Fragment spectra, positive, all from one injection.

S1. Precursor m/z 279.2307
**Large (above 33% of base peak)** 67.0542 [C5H7+] 81.0697 [C6H9+] 95.0853 [C7H11+] 109.1009 [C8H13+] 123.1165 [C9H15+] 149.0230 279.2299 [C18H31O2+ (precursor)]
**Medium (8-33%)** 57.0700 [C4H9+] 69.0698 [C5H9+] 70.0650 71.0854 [C5H11+] 83.0853 [C6H11+] 93.0696 [C7H9+] 99.0802 [C6H11O+] 107.0853 [C8H11+] 121.1009 135.1165 [C10H15+] 137.1322 [C10H17+] 147.1165 [C11H15+] 149.1320 [C11H17+] 243.2100 [C18H27+ (loss of 2 H2O)] 261.2206 [C18H29O+ (loss of H2O)]
Lipid FA 18:2;O (C18H32O3, [M+H-H2O]+), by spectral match. Compound class: fatty acid. Retention time: 7.2 min.

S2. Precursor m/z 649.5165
**Large (above 33% of base peak)** 67.0542 [C5H7+] 81.0697 [C6H9+] 93.0697 [C7H9+] 95.0853 [C7H11+] 107.0852 [C8H11+] 109.1009 [C8H13+] 119.0853 [C9H11+] 121.1008 123.1165 [C9H15+] 133.1008 [C10H13+] 135.1164 [C10H15+] 147.1164 [C11H15+] 149.1320 [C11H17+] 159.1164 [C12H15+] 161.1320 [C12H17+] 337.2880 [C25H37+]
**Medium (8-33%)** 69.0698 [C5H9+] 105.0695 [C8H9+] 145.1007 [C11H13+] 163.1476 [C12H19+] 173.1319 [C13H17+] 175.1477 [C13H19+]
Best ion formula, uncertain: C43H69O4+. Retention time: 7.9 min.

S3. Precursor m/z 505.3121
**Large (above 33% of base peak)** 249.0727 [C11H14NaO5+] 505.3123 [C27H46NaO7+ (precursor)]
**Medium (8-33%)** 217.0465 [C10H10NaO4+]
**Small (below 8%)** 151.0386 [C8H7O3+] 221.0777 [C10H14NaO4+] 250.0759 446.2761 473.2857 [C26H42NaO6+ (loss of CH4O)]
Likely formula C27H46O7 ([M+Na]+, ion C27H46NaO7+). Retention time: 8.5 min.

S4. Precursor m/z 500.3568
**Large (above 33% of base peak)** 121.0281 [C7H5O2+] 153.0542 [C8H9O3+]
**Medium (8-33%)** 99.0438 [C5H7O2+] 123.0437 [C7H7O2+] 139.0386 [C7H7O3+] 151.0386 [C8H7O3+] 177.0542 [C10H9O3+] 195.0647 [C10H11O4+] 500.3626 [C27H50NO7+ (precursor)]
**Small (below 8%)** 109.0281 [C6H5O2+] 125.0594 [C7H9O2+] 131.0700 [C6H11O3+] 135.0437 [C8H7O2+] 149.0592 [C9H9O2+]
Likely formula C27H46O7 ([M+NH4]+, ion C27H50NO7+). Retention time: 8.5 min.

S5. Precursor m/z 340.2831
**Large (above 33% of base peak)** 340.2830 [C20H38NO3+ (precursor)]
**Medium (8-33%)** 55.0544 [C4H7+] 57.0700 [C4H9+] 60.0445 67.0542 [C5H7+] 69.0698 [C5H9+] 81.0697 [C6H9+] 83.0853 [C6H11+] 95.0853 [C7H11+] 97.1009 [C7H13+] 109.1008 [C8H13+] 142.1587 280.2626 298.2731
**Small (below 8%)** 93.0696 [C7H9+] 107.0853 [C8H11+] 111.1165 [C8H15+] 121.1008 123.1164 [C9H15+] 135.1163 [C10H15+] 263.2359 283.2626
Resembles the [M+H-H2O]+ spectrum of MG 18:1 (m/z 339.2894); the precursor differs by +N -CH. Ion formula C20H38NO3+. The link is tentative. Retention time: 7.5 min.

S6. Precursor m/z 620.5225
**Large (above 33% of base peak)** 306.2781 [C20H36NO+]
**Medium (8-33%)** 62.0601 [C2H8NO+] 67.0541 [C5H7+] 81.0697 [C6H9+] 95.0853 [C7H11+] 109.1009 [C8H13+] 279.2310 [C18H31O2+] 307.2826 322.2732 [C20H36NO2+] 324.2883 [C20H38NO2+]
**Small (below 8%)** 57.0700 [C4H9+] 69.0698 [C5H9+] 83.0853 [C6H11+] 93.0696 [C7H9+] 97.1009 [C7H13+] 121.1009 123.1165 [C9H15+] 340.2846 [C20H38NO3+]
The ion is C38H70NO5+. Retention time: 9.3 min.

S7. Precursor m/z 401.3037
**Large (above 33% of base peak)** 69.0698 [C5H9+] 383.2931 [C26H39O2+ (loss of H2O)]
**Medium (8-33%)** 57.0700 [C4H9+] 81.0697 [C6H9+] 83.0853 [C6H11+] 95.0853 [C7H11+] 105.0696 [C8H9+] 107.0852 [C8H11+] 109.1009 [C8H13+] 125.1321 [C9H17+] 133.1008 [C10H13+] 145.1008 [C11H13+] 147.1163 [C11H15+] 165.0905 [C10H13O2+] 201.1632 [C15H21+] 202.1666 257.1529 [C17H21O2+] 259.1685 [C17H23O2+] 313.2153 [C21H29O2+ (loss of C5H12O)] 384.2958 401.3030 [C26H41O3+ (precursor)]
**Small (below 8%)** 121.1008
The ion is C26H41O3+. Retention time: 8.1 min.

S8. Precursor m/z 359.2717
**Large (above 33% of base peak)** 149.0739 [C5H13N2OS+] 282.2419 [C17H32NO2+ (loss of C2H7NS)] 359.2716 [C19H39N2O2S+ (precursor)]
**Medium (8-33%)** 57.0700 [C4H9+] 71.0854 [C5H11+] 72.0442 [C3H6NO+] 78.0370 [C2H8NS+] 95.0852 [C7H11+] 102.0369 [C4H8NS+] 114.0368 [C5H8NS+] 131.0634 [C5H11N2S+] 132.0474 [C5H10NOS+] 211.2050 [C14H27O+] 240.2315 [C15H30NO+] 283.2455
**Small (below 8%)** 81.0696 [C6H9+] 85.1009 [C6H13+] 109.1009 [C8H13+] 120.0473 [C4H10NOS+] 123.1164 [C9H15+]
Likely formula C19H38N2O2S ([M+H]+, ion C19H39N2O2S+). Retention time: 7.4 min.
Ranked candidates for C19H38N2O2S [M+H]+: CCCCCCCCCCCCCC(=O)NCCC(=O)NCCS (in silico) (0.20) | something else (0.80)

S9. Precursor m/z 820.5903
**Large (above 33% of base peak)** 367.2619 [C25H35O2+] 385.2725 [C25H37O3+]
**Medium (8-33%)** 81.0697 [C6H9+] 95.0853 [C7H11+] 107.0853 [C8H11+] 109.1009 [C8H13+] 121.1009 135.1165 [C10H15+] 147.1164 [C11H15+] 231.1374 [C15H19O2+] 349.2514 [C25H33O+] 386.2760
**Small (below 8%)** 93.0696 [C7H9+] 119.0853 [C9H11+] 133.1008 [C10H13+] 149.1322 [C11H17+] 159.1163 [C12H15+] 163.1476 [C12H19+] 185.1321 [C14H17+] 201.1632 [C15H21+] 213.1269 [C15H17O+] 215.1788 [C16H23+]
Likely formula C47H78O10 ([M+NH4]+, ion C47H82NO10+). Retention time: 9.2 min.

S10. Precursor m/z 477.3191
**Large (above 33% of base peak)** 81.0333 [C5H5O+] 81.0697 [C6H9+] 137.0594 [C8H9O2+] 141.0543 [C7H9O3+]
**Medium (8-33%)** 67.0542 [C5H7+] 69.0698 [C5H9+] 83.0854 [C6H11+] 93.0696 [C7H9+] 95.0488 [C6H7O+] 95.0853 [C7H11+] 99.0439 [C5H7O2+] 109.1010 [C8H13+] 111.0439 [C6H7O2+] 123.0438 [C7H7O2+] 123.1164 [C9H15+] 139.0386 [C7H7O3+] 151.0750 [C9H11O2+] 153.0542 [C8H9O3+] 179.0698 [C10H11O3+] 197.0806 [C10H13O4+] 437.3006 477.3157 [C28H45O6+ (precursor)]
The ion is best explained as C28H45O6+. Retention time: 8.8 min.

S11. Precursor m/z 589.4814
**Large (above 33% of base peak)** 57.0700 [C4H9+] 81.0697 [C6H9+] 95.0853 [C7H11+] 133.1009 [C10H13+] 147.1164 [C11H15+] 161.1321 [C12H17+] 241.1945 [C18H25+] 259.2050 [C18H27O+] 313.2728 [C19H37O3+] 333.2412 [C21H33O3+]
**Medium (8-33%)** 67.0542 [C5H7+] 71.0854 [C5H11+] 83.0853 [C6H11+] 85.1010 [C6H13+] 93.0697 [C7H9+] 105.0696 [C8H9+] 109.1009 [C8H13+] 119.0852 [C9H11+] 121.1010 135.1165 [C10H15+] 275.1999 [C18H27O2+] 589.4803 [C37H65O5+ (precursor)]
Likely formula C37H64O5 ([M+H]+, ion C37H65O5+). Class: Glycerolipids. Retention time: 10.0 min.

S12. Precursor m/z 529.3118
**Large (above 33% of base peak)** 249.0726 [C11H14NaO5+] 529.3121 [C29H46NaO7+ (precursor)]
**Medium (8-33%)** 217.0464 [C10H10NaO4+]
**Small (below 8%)** 151.0385 [C8H7O3+] 221.0779 [C10H14NaO4+] 250.0759 303.2279 [C18H32NaO2+] 497.2857 [C28H42NaO6+ (loss of CH4O)]
Likely formula C29H46O7 ([M+Na]+, ion C29H46NaO7+). Retention time: 8.2 min.

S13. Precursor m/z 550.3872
**Large (above 33% of base peak)** 104.1067 [C5H14NO+] 184.0729 [C5H15NO4P+]
**Medium (8-33%)** 86.0962 [C5H12N+] 135.0802 [C9H11O+] 265.1793 [C16H25O3+] 550.3835 [C28H57NO7P+ (precursor)]
**Small (below 8%)** 60.0809 [C3H10N+] 124.9994 [C2H6O4P+] 184.1689 [C11H22NO+]
The ion is C28H57NO7P+. Class: Glycerophospholipids. Retention time: 7.2 min.

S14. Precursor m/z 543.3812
**Large (above 33% of base peak)** 149.0738 [C5H13N2OS+] 336.2884 [C21H38NO2+] 413.3181 [C23H45N2O2S+] 525.3705 [C29H53N2O4S+ (loss of H2O)]
**Medium (8-33%)** 69.0698 [C5H9+] 72.0442 [C3H6NO+] 78.0370 [C2H8NS+] 81.0696 [C6H9+] 83.0853 [C6H11+] 95.0853 [C7H11+] 102.0369 [C4H8NS+] 114.0369 [C5H8NS+] 131.0634 [C5H11N2S+] 132.0474 [C5H10NOS+] 219.0623 261.1260 265.2519 [C18H33O+] 294.2781 [C19H36NO+] 348.2859 414.3210
**Small (below 8%)** 337.2938 526.3737
Likely formula C29H54N2O5S ([M+H]+, ion C29H55N2O5S+). Retention time: 8.2 min.
Ranked candidates for C29H54N2O5S [M+H]+: CCCCCCCCC=CCCCCCCCC(=O)SCCNC(=O)CCNC(=O)C(O)C(C)(C)CO (in silico) (0.11) | something else (0.89)

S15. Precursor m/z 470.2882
**Large (above 33% of base peak)** 121.0280 [C7H5O2+] 276.2313 [C18H30NO+]
**Medium (8-33%)** 246.2208 [C17H28N+] 258.2209 [C18H28N+] 424.2830 [C27H38NO3+ (loss of CH2O2)] 470.2881 [C28H40NO5+ (precursor)]
**Small (below 8%)** 136.0754 [C8H10NO+] 177.0541 [C10H9O3+] 272.2362 [C19H30N+] 384.2517 [C24H34NO3+ (loss of C4H6O2)]
Best ion formula, uncertain: C28H40NO5+. Retention time: 7.4 min.

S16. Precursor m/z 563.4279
**Large (above 33% of base peak)** 67.0542 [C5H7+] 69.0698 [C5H9+] 79.0540 [C6H7+] 81.0697 [C6H9+] 93.0696 [C7H9+] 95.0853 [C7H11+] 147.1164 [C11H15+] 171.1163 [C13H15+] 281.1739 [C16H25O4+] 339.2884 [C21H39O3+] 545.4186 [C34H57O5+ (loss of H2O)]
**Medium (8-33%)** 83.0853 [C6H11+] 91.0540 [C7H7+] 97.1010 [C7H13+] 105.0695 [C8H9+] 107.0853 [C8H11+] 109.1009 [C8H13+] 121.1008 182.1534 207.1374 [C13H19O2+] 308.2941 546.4215
Best ion formula, uncertain: C34H59O6+. Retention time: 9.5 min.

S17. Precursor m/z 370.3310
**Large (above 33% of base peak)** 86.0962 [C5H12N+] 132.1016 [C6H14NO2+]
**Medium (8-33%)** 95.0852 [C7H11+] 309.2972
**Small (below 8%)** 57.0700 [C4H9+] 69.0698 [C5H9+] 71.0854 [C5H11+] 81.0697 [C6H9+] 109.1008 [C8H13+] 129.0543 [C6H9O3+] 147.0648 182.1171 [C10H16NO2+]
Likely formula C22H43NO3 ([M+H]+, ion C22H44NO3+). Class: Carboxylic acids and derivatives. Retention time: 8.4 min.
Ranked candidates for C22H43NO3 [M+H]+: Leu-C16:0, CCCCCCCCCCCCCCCC(=O)NC(CC(C)C)C(=O)O (0.30) | N-Palmitoyl isoleucine, CCCCCCCCCCCCCCCC(=O)NC(C(=O)O)C(C)CC (0.09) | something else (0.61)

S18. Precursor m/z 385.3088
**Large (above 33% of base peak)** 81.0697 [C6H9+] 95.0853 [C7H11+] 107.0852 [C8H11+] 109.1009 [C8H13+] 121.1008 123.1165 [C9H15+] 135.1164 [C10H15+] 214.1068 353.2826 [C25H37O+ (loss of CH4O)] 385.3088 [C26H41O2+ (precursor)]
**Medium (8-33%)** 93.0696 [C7H9+] 119.0852 [C9H11+] 127.1114 [C8H15O+] 133.1009 [C10H13+] 145.1008 [C11H13+] 147.1164 [C11H15+] 149.1321 [C11H17+] 159.1165 [C12H15+] 161.1320 [C12H17+] 163.1476 [C12H19+] 173.1320 [C13H17+] 368.2577
The ion is C26H41O2+. Retention time: 7.8 min.

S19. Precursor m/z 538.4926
**Large (above 33% of base peak)** 170.1534 [C10H20NO+] 538.4930 [C32H64N3O3+ (precursor)]
**Small (below 8%)** 156.1379 [C9H18NO+] 352.3195 [C22H42NO2+]
Likely formula C32H63N3O3 ([M+H]+, ion C32H64N3O3+). Retention time: 7.3 min.

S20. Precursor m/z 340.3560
**Large (above 33% of base peak)** 340.3561 [C22H46NO+ (precursor)]
**Small (below 8%)** 55.0544 [C4H7+] 57.0700 [C4H9+] 69.0698 [C5H9+] 69.9887 71.0855 [C5H11+] 74.0599 [C3H8NO+] 81.0697 [C6H9+] 83.0854 [C6H11+] 88.0754 [C4H10NO+] 95.0853 [C7H11+] 97.1010 [C7H13+] 102.0911 [C5H12NO+] 109.1011 [C8H13+] 121.1008 123.1163 [C9H15+] 135.1163 [C10H15+] 145.1007 171.1160 196.1330 298.2722 309.1827
Likely formula C22H45NO ([M+H]+, ion C22H46NO+). Retention time: 9.8 min.
Ranked candidates for C22H45NO [M+H]+: Docosanamide, CCCCCCCCCCCCCCCCCCCCCC(N)=O (0.44) | something else (0.56)

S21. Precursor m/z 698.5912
**Large (above 33% of base peak)** 119.0853 [C9H11+] 264.2676 [C18H34N+]
**Medium (8-33%)** 57.0700 [C4H9+] 67.0542 [C5H7+] 71.0854 [C5H11+] 74.0963 [C4H12N+] 81.0697 [C6H9+] 83.0854 [C6H11+] 85.1008 [C6H13+] 95.0854 [C7H11+] 97.1010 [C7H13+] 109.1010 [C8H13+] 123.1166 [C9H15+] 135.0800 [C9H11O+] 239.2362 [C16H31O+] 306.2790 [C20H36NO+] 337.2725 [C21H37O3+] 355.2833 [C21H39O4+] 385.2937 [C22H41O5+] 518.4918 [C34H64NO2+] 617.5116 [C39H69O5+ (loss of C2H11NO2)]
**Small (below 8%)** 69.0699 [C5H9+]
Best formula C41H79NO7 as [M+H]+; not identified further. Retention time: 9.8 min.

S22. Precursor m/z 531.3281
**Large (above 33% of base peak)** 249.0726 [C11H14NaO5+] 531.3271 [C29H48NaO7+ (precursor)]
**Medium (8-33%)** 67.0542 [C5H7+] 81.0697 [C6H9+] 93.0696 [C7H9+] 95.0852 [C7H11+] 107.0853 [C8H11+] 119.0852 [C9H11+] 149.1321 [C11H17+] 217.0465 [C10H10NaO4+]
**Small (below 8%)** 69.0698 [C5H9+] 79.0540 [C6H7+] 83.0853 [C6H11+] 91.0540 [C7H7+] 109.1009 [C8H13+] 121.1007 123.1164 [C9H15+] 133.1008 [C10H13+] 135.1163 [C10H15+] 221.0777 [C10H14NaO4+] 250.0758 499.3013 [C28H44NaO6+ (loss of CH4O)]
Likely formula C29H48O7 ([M+Na]+, ion C29H48NaO7+). Retention time: 8.6 min.

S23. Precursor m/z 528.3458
**Large (above 33% of base peak)** 69.0698 [C5H9+] 510.3352 [C35H44NO2+ (loss of H2O)] 528.3455 [C35H46NO3+ (precursor)]
**Medium (8-33%)** 57.0700 [C4H9+] 81.0697 [C6H9+] 83.0853 [C6H11+] 158.0596 [C10H8NO+] 224.0695 [C14H10NO2+] 290.1168 [C19H16NO2+] 351.2668 [C25H35O+] 386.2099 [C26H28NO2+] 511.3381
**Small (below 8%)** 55.0544 [C4H7+] 95.0853 [C7H11+] 107.0852 [C8H11+] 109.1008 [C8H13+] 120.0442 [C7H6NO+] 238.0858 [C15H12NO2+] 276.1007 [C18H14NO2+] 278.1173 [C18H16NO2+] 304.1321 [C20H18NO2+] 440.2573 [C30H34NO2+ (loss of C5H12O)]
Precursor ion composition C35H46NO3+; no structure assigned. Retention time: 10.0 min.

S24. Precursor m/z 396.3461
**Large (above 33% of base peak)** 86.0962 [C5H12N+] 132.1015 [C6H14NO2+]
**Medium (8-33%)** 69.0698 [C5H9+] 253.1944
**Small (below 8%)** 81.0697 [C6H9+] 83.0853 [C6H11+] 95.0853 [C7H11+] 109.1009 [C8H13+] 121.1009 135.1165 [C10H15+] 140.0702 [C7H10NO2+] 147.1163 [C11H15+] 159.1164 [C12H15+] 161.1320 [C12H17+] 215.1792 [C16H23+] 283.2411 [C21H31+] 379.2968
Likely formula C24H45NO3 ([M+H]+, ion C24H46NO3+). Class: Carboxylic acids and derivatives. Retention time: 8.5 min.

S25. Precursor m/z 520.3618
**Large (above 33% of base peak)** 62.0601 [C2H8NO+] 81.0333 [C5H5O+]
**Medium (8-33%)** 123.0436 [C7H7O2+] 141.0542 [C7H9O3+] 197.0803 [C10H13O4+] 306.2781 [C20H36NO+] 324.2885 [C20H38NO2+]
**Small (below 8%)** 81.0696 [C6H9+] 95.0852 [C7H11+] 179.0696 [C10H11O3+]
Formula only (level 4): ion C30H50NO6+; adduct uncertain. Retention time: 7.8 min.

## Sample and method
Sample origin: Alternaria
Instrument: Q Exactive
This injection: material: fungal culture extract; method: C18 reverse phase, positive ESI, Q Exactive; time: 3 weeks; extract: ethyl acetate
Title: Chemical and Genetic Fungal Diversity
